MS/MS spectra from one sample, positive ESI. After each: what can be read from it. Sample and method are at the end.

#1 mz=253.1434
83.086 263 <C6H11+ (C8H10O4 lost)>
95.086 328 <C7H11+ (C7H10O4 lost)>
107.086 244 <C8H11+ (C6H10O4 lost)>
109.102 631 <C8H13+ (C6H8O4 lost)>
111.081 382 <C7H11O+ (C7H10O3 lost)>
113.060 337 <C6H9O2+ (C8H12O2 lost)>
119.086 240 <C9H11+ (C5H10O4 lost)>
123.081 999
137.096 924
139.075 492 <C8H11O2+ (C6H10O2 lost)>
141.091 506 <C8H13O2+ (C6H8O2 lost)>
175.148 257 <C13H19+ (CH2O4 lost)>
177.127 245 <C12H17O+ (C2H4O3 lost)>
193.159 519
Call: Composition C14H21O4+; not identified further. It comes off at 7.4 min.

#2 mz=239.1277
95.050 61 <C6H7O+ (C7H12O3 lost)>
95.086 56 <C7H11+ (C6H8O4 lost)>
97.065 46 <C6H9O+ (C7H10O3 lost)>
105.034 999 <C7H5O+ (C6H14O3 lost)>
121.101 123
123.081 367
137.096 49
145.101 47 <C11H13+ (C2H6O4 lost)>
163.075 975 <C10H11O2+ (C3H8O2 lost)>
163.112 117 <C11H15O+ (C2H4O3 lost)>
179.107 54 <C11H15O2+ (C2H4O2 lost)>
221.117 102 <C13H17O3+ (H2O lost)>
221.153 61
239.127 88 <C13H19O4+ (precursor)>
Call: Ion C13H19O4+, likely [M+H]+ of C13H18O4; structure open. Likely class: Benzene and substituted derivatives. It comes off at 7.4 min.

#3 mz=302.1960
95.086 161 <C7H11+>
97.065 609 <C6H9O+>
99.045 999 <C5H7O2+>
99.081 156 <C6H11O+>
101.060 239 <C5H9O2+>
107.086 196 <C8H11+ (C7H17NO5 lost)>
113.060 329 <C6H9O2+ (C9H19NO3 lost)>
115.076 126 <C6H11O2+ (C9H17NO3 lost)>
123.081 223
125.096 174 <C8H13O+ (C7H15NO4 lost)>
127.075 321 <C7H11O2+ (C8H17NO3 lost)>
157.086 270 <C8H13O3+ (C7H15NO2 lost)>
167.107 236 <C10H15O2+ (C5H13NO3 lost)>
261.110 120
Call: Composition C15H28NO5+; not identified further. It comes off at 7.4 min.

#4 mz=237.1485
95.086 236 <C7H11+ (C7H10O3 lost)>
107.086 236 <C8H11+ (C6H10O3 lost)>
119.086 240 <C9H11+ (C5H10O3 lost)>
121.101 253
123.081 612
135.117 195 <C10H15+ (C4H6O3 lost)>
137.096 561
139.075 210 <C8H11O2+ (C6H10O lost)>
159.117 407 <C12H15+ (C2H6O3 lost)>
161.096 200 <C11H13O+ (C3H8O2 lost)>
177.128 343 <C12H17O+ (C2H4O2 lost)>
179.107 999 <C11H15O2+ (C3H6O lost)>
219.138 254 <C14H19O2+ (H2O lost)>
237.148 773 <C14H21O3+ (precursor)>
Call: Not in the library, but it fragments like Walleminone (C=C1CC(O)C(O)C(C)C(=O)CC2C1CC2(C)C) offset by -16.0313 = -CH4. Ion C14H21O3+, neutral C14H20O3. Treat the relationship as a lead only. It comes off at 7.4 min.

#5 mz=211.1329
81.071 280 <C6H9+ (C6H10O3 lost)>
107.086 592 <C8H11+ (C4H8O3 lost)>
109.065 514 <C7H9O+ (C5H10O2 lost)>
109.101 366 <C8H13+ (C4H6O3 lost)>
111.081 301 <C7H11O+ (C5H8O2 lost)>
123.081 350
123.117 590 <C9H15+ (C3H4O3 lost)>
133.101 326 <C10H13+ (C2H6O3 lost)>
147.117 363 <C11H15+ (CH2O2 + H2O lost)>
151.112 999 <C10H15O+ (C2H4O2 lost)>
165.127 406 <C11H17O+ (CH2O2 lost)>
175.112 376 <C12H15O+ (2 H2O lost)>
193.122 538 <C12H17O2+ (H2O lost)>
211.133 703 <C12H19O3+ (precursor)>
Call: Ion C12H19O3+, likely [M+H]+ of C12H18O3; structure open. It comes off at 7.5 min.

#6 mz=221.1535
90.977 104
95.050 52 <C6H7O+ (C8H14O lost)>
105.070 73 <C8H9+ (C6H12O2 lost)>
121.101 126
123.081 155
145.101 542 <C11H13+ (C3H8O2 lost)>
161.133 38
163.112 999 <C11H15O+ (C3H6O lost)>
221.153 51 <C14H21O2+ (precursor)>
Call: Composition C14H21O2+; not identified further. It comes off at 7.5 min.

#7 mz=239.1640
95.050 95 <C6H7O+ (C8H16O2 lost)>
95.086 76 <C7H11+ (C7H12O3 lost)>
101.060 82 <C5H9O2+ (C9H14O lost)>
105.034 921 <C7H5O+ (C7H18O2 lost)>
121.101 346
123.081 880
137.096 77
145.101 395 <C11H13+ (C3H10O3 lost)>
161.133 78 <C12H17+ (C2H6O3 lost)>
163.075 853
163.112 999 <C11H15O+ (C3H8O2 lost)>
221.118 99
221.153 144
239.164 113 <C14H23O3+ (precursor)>
Call: Composition C14H23O3+; not identified further. It comes off at 7.5 min.

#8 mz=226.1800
81.070 274 <C6H9+ (C7H15NO2 lost)>
83.086 245 <C6H11+ (C7H13NO2 lost)>
84.960 161
93.070 122 <C7H9+ (C6H15NO2 lost)>
95.086 242 <C7H11+ (C6H13NO2 lost)>
97.102 158 <C7H13+ (C6H11NO2 lost)>
107.086 235 <C8H11+ (C5H13NO2 lost)>
121.101 177
150.136 220
162.007 256
163.148 334 <C12H19+ (CH5NO2 lost)>
180.175 770 <C12H22N+ (CH2O2 lost)>
208.169 148
226.180 999 <C13H24NO2+ (precursor)>
Call: Level 3: related to the [M+H-H2O]+ ion of Brassylic acid, O=C(O)CCCCCCCCCCCC(=O)O, with +HN -O (-0.9840 Da). That gives C13H24NO2+. Treat the relationship as a lead only. It comes off at 7.5 min.

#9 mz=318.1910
85.065 51 <C5H9O+>
95.086 44 <C7H11+>
97.065 295 <C6H9O+>
99.045 999 <C5H7O2+>
99.081 118 <C6H11O+>
101.060 45 <C5H9O2+>
111.081 45 <C7H11O+>
113.060 50 <C6H9O2+>
115.076 113 <C6H11O2+>
123.081 164
125.060 145 <C7H9O2+ (C8H19NO4 lost)>
127.076 47 <C7H11O2+ (C8H17NO4 lost)>
141.091 91 <C8H13O2+ (C7H15NO4 lost)>
157.086 264 <C8H13O3+ (C7H15NO3 lost)>
Call: Composition C15H28NO6+; not identified further. It comes off at 7.5 min.

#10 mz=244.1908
81.070 87 <C6H9+ (C7H17NO3 lost)>
83.086 77 <C6H11+ (C7H15NO3 lost)>
95.086 86 <C7H11+ (C6H15NO3 lost)>
97.102 50 <C7H13+ (C6H13NO3 lost)>
107.086 71 <C8H11+ (C5H15NO3 lost)>
121.101 92
163.148 161 <C12H19+ (CH7NO3 lost)>
173.133 53 <C13H17+ (H9NO3 lost)>
180.175 293 <C12H22N+ (CH2O2 + H2O lost)>
181.159 63 <C12H21O+ (CH5NO2 lost)>
208.169 104 <C13H22NO+ (2 H2O lost)>
209.153 79 <C13H21O2+ (H2O + NH3 lost)>
226.180 999 <C13H24NO2+ (H2O lost)>
226.213 84
Call: Ion C13H26NO3+, likely [M+H]+ of C13H25NO3; structure open. Likely class: Fatty Acyls. It comes off at 7.5 min.
Possible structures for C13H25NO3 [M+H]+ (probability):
0.21 13-amino-13-oxotridecanoic acid, NC(=O)CCCCCCCCCCCC(=O)O (in silico)
0.79 something else

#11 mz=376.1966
83.086 999 <C6H11+>
97.065 292 <C6H9O+>
99.045 335 <C5H7O2+>
111.081 196 <C7H11O+>
125.060 192 <C7H9O2+>
127.075 351 <C7H11O2+>
129.091 169 <C7H13O2+>
139.075 132 <C8H11O2+>
181.050 222 <C9H9O4+ (C8H21NO4 lost)>
183.029 225 <C8H7O5+ (C9H23NO3 lost)>
193.013 192 <C9H5O5+ (C8H25NO3 lost)>
201.039 144 <C8H9O6+ (C9H21NO2 lost)>
262.056 233 <C9H12NO8+ (C8H18 lost)>
376.195 401 <C17H30NO8+ (precursor)>
Call: Composition C17H30NO8+; not identified further. This ion alone may not settle the call. It comes off at 7.5 min.

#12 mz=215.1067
81.070 73 <C6H9+ (C8H6O2 lost)>
95.086 213 <C7H11+ (C7H4O2 lost)>
97.065 78 <C6H9O+ (C8H6O lost)>
109.102 235
121.101 70
123.081 107
123.117 66
137.096 85
151.148 207
159.117 495 <C12H15+ (C2O2 lost)>
171.080 112 <C12H11O+ (C2H4O lost)>
179.106 60
187.112 222 <C13H15O+ (CO lost)>
215.107 999 <C14H15O2+ (precursor)>
Call: Composition C14H15O2+; not identified further. It comes off at 7.5 min.

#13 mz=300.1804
111.044 104 <C6H7O2+ (C9H19NO3 lost)>
113.060 90 <C6H9O2+ (C9H17NO3 lost)>
121.101 86
123.081 999
137.096 59
167.107 261 <C10H15O2+ (C5H11NO3 lost)>
177.128 79 <C12H17O+ (C3H9NO4 lost)>
179.107 61 <C11H15O2+ (C4H11NO3 lost)>
207.102 78 <C12H15O3+ (C3H11NO2 lost)>
219.138 61 <C14H19O2+ (CH7NO3 lost)>
223.133 176 <C13H19O3+ (C2H7NO2 lost)>
225.112 126
265.143 290 <C15H21O4+ (H2O + NH3 lost)>
283.154 188 <C15H23O5+ (NH3 lost)>
Call: Ion C15H26NO5+, likely [M+NH4]+ of C15H22O5; structure open. It comes off at 7.5 min.
Possible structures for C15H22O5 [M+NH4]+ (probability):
0.09 artemisinin, CC1CCC2C(C)C(=O)OC3OC4(C)CCC1C32OO4
0.04 CC1CCC2C(C)C(=O)OC3OC4CC1C32OC4(C)O
0.87 something else

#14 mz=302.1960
95.086 203 <C7H11+>
97.065 683 <C6H9O+>
99.045 999 <C5H7O2+>
99.081 209 <C6H11O+>
101.060 448 <C5H9O2+>
107.086 307 <C8H11+ (C7H17NO5 lost)>
109.065 195 <C7H9O+ (C8H19NO4 lost)>
113.060 386 <C6H9O2+ (C9H19NO3 lost)>
123.081 312
125.096 342 <C8H13O+ (C7H15NO4 lost)>
127.076 488 <C7H11O2+ (C8H17NO3 lost)>
157.086 247 <C8H13O3+ (C7H15NO2 lost)>
167.107 531 <C10H15O2+ (C5H13NO3 lost)>
285.170 182 <C15H25O5+ (NH3 lost)>
Call: Composition C15H28NO5+; not identified further. It comes off at 7.5 min.

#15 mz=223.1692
107.086 551 <C8H11+ (C6H12O2 lost)>
109.102 999 <C8H13+ (C6H10O2 lost)>
119.086 392 <C9H11+ (C5H12O2 lost)>
121.101 550
123.081 607
123.117 393 <C9H15+ (C5H8O2 lost)>
127.112 869 <C8H15O+ (C6H8O lost)>
145.101 310 <C11H13+ (C3H10O2 lost)>
147.117 574 <C11H15+ (C3H8O2 lost)>
161.133 217 <C12H17+ (C2H6O2 lost)>
165.128 347 <C11H17O+ (C3H6O lost)>
187.148 340 <C14H19+ (2 H2O lost)>
205.159 325 <C14H21O+ (H2O lost)>
223.169 614 <C14H23O2+ (precursor)>
Call: Composition C14H23O2+; not identified further. It comes off at 7.5 min.

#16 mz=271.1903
83.086 155 <C6H11+ (C9H16O4 lost)>
95.086 205 <C7H11+ (C8H16O4 lost)>
107.086 195 <C8H11+ (C7H16O4 lost)>
109.102 753 <C8H13+ (C7H14O4 lost)>
115.076 213 <C6H11O2+ (C9H16O2 lost)>
119.086 232 <C9H11+ (C6H16O4 lost)>
137.096 166
149.133 999 <C11H17+ (C4H10O4 lost)>
189.164 283 <C14H21+ (CH6O4 lost)>
195.138 157 <C12H19O2+ (C3H8O2 lost)>
213.148 149 <C12H21O3+ (C3H6O lost)>
217.159 271 <C15H21O+ (3 H2O lost)>
235.169 166 <C15H23O2+ (2 H2O lost)>
253.180 243 <C15H25O3+ (H2O lost)>
Call: Composition C15H27O4+; not identified further. It comes off at 7.5 min.

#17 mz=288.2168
95.086 173 <C7H11+ (C8H19NO4 lost)>
107.086 162 <C8H11+ (C7H19NO4 lost)>
109.102 722 <C8H13+ (C7H17NO4 lost)>
115.076 214 <C6H11O2+ (C9H19NO2 lost)>
119.086 197 <C9H11+ (C6H19NO4 lost)>
125.133 160 <C9H17+ (C6H13NO4 lost)>
149.133 999 <C11H17+ (C4H13NO4 lost)>
189.164 420 <C14H21+ (CH9NO4 lost)>
207.174 193 <C14H23O+ (CH7NO3 lost)>
217.159 390 <C15H21O+ (H9NO3 lost)>
225.185 259 <C14H25O2+ (CH5NO2 lost)>
235.169 385 <C15H23O2+ (2 H2O + NH3 lost)>
253.180 609 <C15H25O3+ (H2O + NH3 lost)>
271.190 313
Call: Ion C15H30NO4+, likely [M+NH4]+ of C15H26O4; structure open. It comes off at 7.5 min.

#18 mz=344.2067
97.065 100 <C6H9O+>
99.081 158 <C6H11O+>
123.081 112
137.096 94
165.091 999 <C10H13O2+ (C7H17NO4 lost)>
179.107 175 <C11H15O2+ (C6H15NO4 lost)>
207.102 380
211.096 219 <C11H15O4+ (C6H15NO2 lost)>
225.112 447 <C12H17O4+ (C5H13NO2 lost)>
249.149 161 <C15H21O3+ (C2H9NO3 lost)>
253.106 172
291.159 133
309.170 980 <C17H25O5+ (H2O + NH3 lost)>
327.180 97 <C17H27O6+ (NH3 lost)>
Call: Ion C17H30NO6+, likely [M+NH4]+ of C17H26O6; structure open. It comes off at 7.6 min.

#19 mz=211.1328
81.070 312 <C6H9+ (C6H10O3 lost)>
107.086 516 <C8H11+ (C4H8O3 lost)>
109.065 325 <C7H9O+ (C5H10O2 lost)>
109.102 327 <C8H13+ (C4H6O3 lost)>
123.081 357
123.117 353 <C9H15+ (C3H4O3 lost)>
141.055 634 <C7H9O3+ (C5H10 lost)>
147.117 422 <C11H15+ (CH2O2 + H2O lost)>
151.112 954 <C10H15O+ (C2H4O2 lost)>
153.091 421 <C9H13O2+ (C3H6O lost)>
165.128 329 <C11H17O+ (CH2O2 lost)>
175.112 370 <C12H15O+ (2 H2O lost)>
193.122 676 <C12H17O2+ (H2O lost)>
211.133 999 <C12H19O3+ (precursor)>
Call: Ion C12H19O3+, likely [M+H]+ of C12H18O3; structure open. It comes off at 7.6 min.

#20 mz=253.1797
95.086 269 <C7H11+ (C8H14O3 lost)>
107.086 422 <C8H11+ (C7H14O3 lost)>
109.102 471 <C8H13+ (C7H12O3 lost)>
111.081 353 <C7H11O+ (C8H14O2 lost)>
123.081 999
133.101 219 <C10H13+ (C5H12O3 lost)>
135.081 220 <C9H11O+ (C6H14O2 lost)>
137.096 409
141.091 284 <C8H13O2+ (C7H12O lost)>
175.112 221 <C12H15O+ (C3H10O2 lost)>
193.122 267 <C12H17O2+ (C3H8O lost)>
193.159 271 <C13H21O+ (C2H4O2 lost)>
195.102 287 <C11H15O3+ (C4H10 lost)>
253.179 223 <C15H25O3+ (precursor)>
Call: Composition C15H25O3+; not identified further. It comes off at 7.6 min.

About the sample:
Mass spectrometer: Q Exactive
Sample metadata: method: positive mode; run type: blank
Project: Environmental Metabolomics from California Redtide April/May 2020
Keywords: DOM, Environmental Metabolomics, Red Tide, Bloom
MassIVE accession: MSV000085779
